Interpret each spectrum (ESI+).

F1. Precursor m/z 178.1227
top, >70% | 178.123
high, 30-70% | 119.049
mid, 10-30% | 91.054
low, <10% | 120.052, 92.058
The ion is C11H16NO+. Estimated probability 1.00. Eluted at 8.5 min.
Annotated peaks: 91.054 C7H7+ loss of C4H9NO; 119.049 C8H7O+ loss of C3H9N; 178.123 C11H16NO+ precursor

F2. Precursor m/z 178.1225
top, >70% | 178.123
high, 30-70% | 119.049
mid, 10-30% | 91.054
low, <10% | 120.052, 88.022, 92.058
The ion is C11H16NO+. Estimated probability 1.00. Eluted at 8.6 min.
Annotated peaks: 91.054 C7H7+ loss of C4H9NO; 119.049 C8H7O+ loss of C3H9N; 178.123 C11H16NO+ precursor

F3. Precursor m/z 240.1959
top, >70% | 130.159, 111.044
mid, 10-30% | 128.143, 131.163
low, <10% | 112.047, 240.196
Likely formula C14H25NO2 ([M+H]+, ion C14H26NO2+). Estimated probability 0.92. Eluted at 8.7 min.
Structure candidates for C14H25NO2 [M+H]+, most likely first: 0.45 [5-[(octylamino)methyl]furan-2-yl]methanol, CCCCCCCCNCc1ccc(CO)o1; 0.24 [5-[(dibutylamino)methyl]furan-2-yl]methanol, CCCCN(CCCC)Cc1ccc(CO)o1; 0.04 [5-[[bis(2-methylpropyl)amino]methyl]furan-2-yl]methanol, CC(C)CN(Cc1ccc(CO)o1)CC(C)C; 0.27 other
Annotated peaks: 111.044 C6H7O2+; 128.143 C8H18N+; 130.159 C8H20N+; 240.196 C14H26NO2+ precursor

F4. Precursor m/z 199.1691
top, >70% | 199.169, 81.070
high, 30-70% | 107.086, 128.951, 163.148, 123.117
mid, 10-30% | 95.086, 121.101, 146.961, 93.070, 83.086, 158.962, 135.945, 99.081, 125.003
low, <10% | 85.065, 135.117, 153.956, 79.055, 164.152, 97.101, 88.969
The ion is C12H23O2+. Estimated probability 0.92. Eluted at 8.7 min.
Annotated peaks: 79.055 C6H7+; 81.070 C6H9+; 83.086 C6H11+; 85.065 C5H9O+; 93.070 C7H9+; 95.086 C7H11+; 97.101 C7H13+; 99.081 C6H11O+; 107.086 C8H11+ loss of C4H12O2; 121.101 C9H13+ loss of C3H10O2; 123.117 C9H15+ loss of C3H8O2; 135.117 C10H15+ loss of C2H8O2; 163.148 C12H19+ loss of 2 H2O; 199.169 C12H23O2+ precursor

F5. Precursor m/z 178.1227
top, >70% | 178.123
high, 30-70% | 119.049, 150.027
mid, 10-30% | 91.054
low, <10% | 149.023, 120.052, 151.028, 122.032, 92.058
The ion is C11H16NO+. Estimated probability 1.00. Eluted at 8.7 min.
Structure candidates for C11H16NO [M]+, most likely first: 0.51 trimethyl(phenacyl)azanium, C[N+](C)(C)CC(=O)c1ccccc1; 0.49 other
Annotated peaks: 91.054 C7H7+ loss of C4H9NO; 119.049 C8H7O+ loss of C3H9N; 178.123 C11H16NO+ precursor

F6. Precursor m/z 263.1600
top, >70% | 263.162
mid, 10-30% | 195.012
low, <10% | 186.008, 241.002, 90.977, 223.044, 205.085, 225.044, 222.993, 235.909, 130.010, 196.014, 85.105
No annotation. Eluted at 8.9 min.

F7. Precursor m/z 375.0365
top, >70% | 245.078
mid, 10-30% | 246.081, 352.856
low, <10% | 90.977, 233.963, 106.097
Not annotated. Eluted at 9.0 min.

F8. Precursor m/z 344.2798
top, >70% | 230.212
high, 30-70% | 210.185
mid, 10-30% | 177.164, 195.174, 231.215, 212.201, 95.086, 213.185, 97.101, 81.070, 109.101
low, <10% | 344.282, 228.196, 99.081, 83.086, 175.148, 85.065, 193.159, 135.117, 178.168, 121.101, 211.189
The ion is C19H38NO4+. Estimated probability 0.96. Eluted at 9.0 min.
Annotated peaks: 81.070 C6H9+; 83.086 C6H11+; 85.065 C5H9O+; 95.086 C7H11+; 97.101 C7H13+; 99.081 C6H11O+; 109.101 C8H13+; 135.117 C10H15+; 175.148 C13H19+; 177.164 C13H21+; 195.174 C13H23O+; 210.185 C13H24NO+; 212.201 C13H26NO+; 213.185 C13H25O2+; 228.196 C13H26NO2+; 230.212 C13H28NO2+; 344.282 C19H38NO4+ precursor

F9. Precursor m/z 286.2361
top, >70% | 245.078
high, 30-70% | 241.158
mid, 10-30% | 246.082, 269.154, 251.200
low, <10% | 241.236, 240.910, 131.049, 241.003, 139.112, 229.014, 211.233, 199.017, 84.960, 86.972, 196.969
No confident match or formula. Eluted at 9.0 min.

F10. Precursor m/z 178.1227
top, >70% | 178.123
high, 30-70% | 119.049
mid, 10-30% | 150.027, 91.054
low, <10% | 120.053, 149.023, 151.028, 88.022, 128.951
The ion is C11H16NO+. Estimated probability 1.00. Eluted at 9.0 min.
Structure candidates for C11H16NO [M]+, most likely first: 0.51 trimethyl(phenacyl)azanium, C[N+](C)(C)CC(=O)c1ccccc1; 0.49 other
Annotated peaks: 91.054 C7H7+ loss of C4H9NO; 119.049 C8H7O+ loss of C3H9N; 178.123 C11H16NO+ precursor

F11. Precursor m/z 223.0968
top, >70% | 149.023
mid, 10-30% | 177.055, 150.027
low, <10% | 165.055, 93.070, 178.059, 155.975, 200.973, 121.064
[M+H]+ of C12H14O4: Diethyl phthalate, CCOC(=O)c1ccccc1C(=O)OCC. Estimated probability 0.92. Eluted at 9.0 min.
Structure candidates for C12H14O4 [M+H]+, most likely first: 0.92 Diethyl phthalate, CCOC(=O)c1ccccc1C(=O)OCC; 0.08 other
Annotated peaks: 149.023 C8H5O3+ loss of C4H10O; 165.055 C9H9O3+ loss of C3H6O; 177.055 C10H9O3+ loss of C2H6O

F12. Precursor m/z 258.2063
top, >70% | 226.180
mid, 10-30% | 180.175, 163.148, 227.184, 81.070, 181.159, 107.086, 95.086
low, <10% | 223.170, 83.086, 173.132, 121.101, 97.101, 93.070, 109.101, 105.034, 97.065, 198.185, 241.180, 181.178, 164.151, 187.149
Likely formula C14H27NO3 ([M+H]+, ion C14H28NO3+). Estimated probability 0.97. Eluted at 9.1 min.
Structure candidates for C14H27NO3 [M+H]+, most likely first: 0.09 COC(=O)CCCCCCCCCCCC(N)=O (in silico); 0.03 14-amino-14-oxotetradecanoic acid, NC(=O)CCCCCCCCCCCCC(=O)O (in silico); 0.88 other
Annotated peaks: 81.070 C6H9+; 83.086 C6H11+; 93.070 C7H9+; 95.086 C7H11+; 97.065 C6H9O+; 97.101 C7H13+; 105.034 C7H5O+; 107.086 C8H11+; 109.101 C8H13+; 121.101 C9H13+; 163.148 C12H19+ loss of C2H9NO3; 173.132 C13H17+ loss of CH11NO3; 180.175 C12H22N+ loss of C2H6O3; 181.159 C12H21O+ loss of C2H7NO2; 187.149 C14H19+ loss of H9NO3; 198.185 C12H24NO+ loss of C2H4O2; 223.170 C14H23O2+ loss of H2O + NH3; 226.180 C13H24NO2+ loss of CH4O; 241.180 C14H25O3+ loss of NH3

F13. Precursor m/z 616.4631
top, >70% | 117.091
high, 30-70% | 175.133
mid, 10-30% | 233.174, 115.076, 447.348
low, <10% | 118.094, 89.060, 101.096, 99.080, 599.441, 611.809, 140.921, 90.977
PPG (10), CC(O)COC(C)COC(C)COC(C)COC(C)COC(C)COC(C)COC(C)COC(C)COC(C)CO or a close isomer (C30H62O11, [M+NH4]+). Class: Organooxygen compounds. Estimated probability 0.94. Eluted at 9.1 min.
Structure candidates for C30H62O11 [M+NH4]+, most likely first: 0.47 PPG (10), CC(O)COC(C)COC(C)COC(C)COC(C)COC(C)COC(C)COC(C)COC(C)COC(C)CO; 0.10 CC(O)COC(C)COC(C)COC(C)COC(C)COCC(C)OCC(C)OCC(C)OCC(C)OCC(C)O; 0.43 other
Annotated peaks: 115.076 C6H11O2+; 117.091 C6H13O2+; 175.133 C9H19O3+; 233.174 C12H25O4+

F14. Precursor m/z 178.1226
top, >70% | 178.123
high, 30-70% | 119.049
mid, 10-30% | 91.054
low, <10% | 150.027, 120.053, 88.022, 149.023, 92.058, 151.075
The ion is C11H16NO+. Estimated probability 1.00. Eluted at 9.1 min.
Structure candidates for C11H16NO [M]+, most likely first: 0.51 trimethyl(phenacyl)azanium, C[N+](C)(C)CC(=O)c1ccccc1; 0.49 other
Annotated peaks: 91.054 C7H7+ loss of C4H9NO; 119.049 C8H7O+ loss of C3H9N; 178.123 C11H16NO+ precursor

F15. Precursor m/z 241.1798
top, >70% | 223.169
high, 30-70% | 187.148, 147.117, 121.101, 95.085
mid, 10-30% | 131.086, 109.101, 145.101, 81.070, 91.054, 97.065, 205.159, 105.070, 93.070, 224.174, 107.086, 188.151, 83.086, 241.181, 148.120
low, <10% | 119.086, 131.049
The ion is C14H25O3+. Estimated probability 0.99. Eluted at 9.2 min.
Annotated peaks: 81.070 C6H9+; 83.086 C6H11+; 91.054 C7H7+; 93.070 C7H9+; 95.085 C7H11+; 97.065 C6H9O+; 105.070 C8H9+; 107.086 C8H11+; 109.101 C8H13+; 119.086 C9H11+; 121.101 C9H13+; 131.086 C10H11+; 145.101 C11H13+ loss of C3H12O3; 147.117 C11H15+ loss of C3H10O3; 187.148 C14H19+ loss of 3 H2O; 205.159 C14H21O+ loss of 2 H2O; 223.169 C14H23O2+ loss of H2O; 241.181 C14H25O3+ precursor

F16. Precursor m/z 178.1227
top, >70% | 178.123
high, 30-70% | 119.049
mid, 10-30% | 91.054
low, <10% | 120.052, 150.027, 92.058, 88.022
The ion is C11H16NO+. Estimated probability 1.00. Eluted at 9.2 min.
Structure candidates for C11H16NO [M]+, most likely first: 0.51 trimethyl(phenacyl)azanium, C[N+](C)(C)CC(=O)c1ccccc1; 0.49 other
Annotated peaks: 91.054 C7H7+ loss of C4H9NO; 119.049 C8H7O+ loss of C3H9N; 178.123 C11H16NO+ precursor

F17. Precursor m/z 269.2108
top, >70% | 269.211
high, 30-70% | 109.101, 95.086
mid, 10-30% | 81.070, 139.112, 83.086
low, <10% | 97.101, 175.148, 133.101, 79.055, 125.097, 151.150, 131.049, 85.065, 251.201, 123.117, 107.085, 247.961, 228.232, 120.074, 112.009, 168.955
Tentative composition C16H29O3+. Another ion of the same compound would help confirm this. Estimated probability 0.89. Eluted at 9.2 min.
Annotated peaks: 79.055 C6H7+; 81.070 C6H9+; 83.086 C6H11+; 85.065 C5H9O+; 95.086 C7H11+; 97.101 C7H13+; 107.085 C8H11+; 109.101 C8H13+; 123.117 C9H15+; 125.097 C8H13O+; 133.101 C10H13+; 139.112 C9H15O+; 175.148 C13H19+ loss of C3H10O3; 251.201 C16H27O2+ loss of H2O; 269.211 C16H29O3+ precursor

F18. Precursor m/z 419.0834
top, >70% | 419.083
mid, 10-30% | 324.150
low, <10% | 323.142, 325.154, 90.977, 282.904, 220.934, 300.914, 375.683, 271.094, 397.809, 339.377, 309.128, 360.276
No confident match or formula. Eluted at 9.3 min.

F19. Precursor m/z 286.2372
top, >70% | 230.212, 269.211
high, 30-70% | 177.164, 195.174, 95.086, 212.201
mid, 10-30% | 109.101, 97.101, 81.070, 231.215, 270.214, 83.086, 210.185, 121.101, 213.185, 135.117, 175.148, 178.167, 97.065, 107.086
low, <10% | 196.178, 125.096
The ion is C16H32NO3+. Estimated probability 0.97. Eluted at 9.3 min.
Annotated peaks: 81.070 C6H9+; 83.086 C6H11+; 95.086 C7H11+; 97.065 C6H9O+; 97.101 C7H13+; 107.086 C8H11+; 109.101 C8H13+; 121.101 C9H13+; 125.096 C8H13O+; 135.117 C10H15+; 175.148 C13H19+; 177.164 C13H21+; 195.174 C13H23O+ loss of C3H9NO2; 210.185 C13H24NO+ loss of C3H8O2; 212.201 C13H26NO+ loss of C3H6O2; 213.185 C13H25O2+ loss of C3H7NO; 230.212 C13H28NO2+ loss of C3H4O; 269.211 C16H29O3+ loss of NH3

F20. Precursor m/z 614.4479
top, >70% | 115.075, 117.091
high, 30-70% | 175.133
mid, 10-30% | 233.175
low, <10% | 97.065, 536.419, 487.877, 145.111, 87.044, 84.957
Likely formula C30H60O11 ([M+NH4]+, ion C30H64NO11+). Class: Organooxygen compounds. Estimated probability 0.94. Eluted at 9.3 min.
Structure candidates for C30H60O11 [M+NH4]+, most likely first: 0.14 CC(O)COC(C)COC(C)COC(C)COC(C)COC(C)COC(C)COC(C)COC(C)COCC1CO1 (in silico); 0.03 CC(CO)OCC(C)OCC(C)OCC(C)OCC(C)OCC(C)OCC(C)OCC(C)OCC(C)OCC1CO1 (in silico); 0.83 other
Annotated peaks: 87.044 C4H7O2+; 97.065 C6H9O+; 115.075 C6H11O2+; 117.091 C6H13O2+; 175.133 C9H19O3+; 233.175 C12H25O4+

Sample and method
Instrument: Q Exactive
Sample: method: positive mode; run type: blank
Title: Marine DOM Hawaii K-Bay Survey
